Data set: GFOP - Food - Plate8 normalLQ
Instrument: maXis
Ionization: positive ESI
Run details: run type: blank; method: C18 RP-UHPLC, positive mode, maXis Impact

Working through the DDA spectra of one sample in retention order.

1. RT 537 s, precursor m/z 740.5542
S (20-100%)	309.279 [C20H37O2+] / 310.283 / 603.535
M (5-20%)	133.087 [C6H13O3+] / 604.539 / 740.553 [C38H78NO12+ precursor]
W (0-5%)	177.113 / 184.074 / 265.251
What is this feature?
C38H78NO12+; most likely C38H74O12 as [M+NH4]+. No structure assigned. Class: Fatty Acyls. Confidence 0.91.
Structure candidates for C38H74O12 [M+NH4]+, most likely first: CCCCCCCCC=CCCCCCCCC(=O)OCCOCCOCCOCCOCCOCCOCCOCCOCCOCCO (in silico) 22% | something else 78%

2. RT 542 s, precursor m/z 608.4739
S (20-100%)	309.280 [C20H37O2+] / 310.283
W (0-5%)	133.088 / 311.287
Which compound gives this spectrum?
C32H66NO9+; most likely C32H62O9 as [M+NH4]+. No structure assigned. Confidence 0.99.
Structure candidates for C32H62O9 [M+NH4]+, most likely first: CCCCCCCCC=CCCCCCCCC(=O)OCCOCCOCCOCCOCCOCCOCCO (in silico) 19% | something else 81%

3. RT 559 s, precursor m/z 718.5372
S (20-100%)	184.074 [C5H15NO4P+] / 575.503 [C37H67O4+] / 577.520 [C37H69O4+] / 578.523
M (5-20%)	265.253 [C18H33O+] / 308.298
W (0-5%)	95.087 / 576.508 / 579.525
Identity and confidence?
Composition C39H77NO8P+; not identified further. Class: Glycerophospholipids. Confidence 0.99.
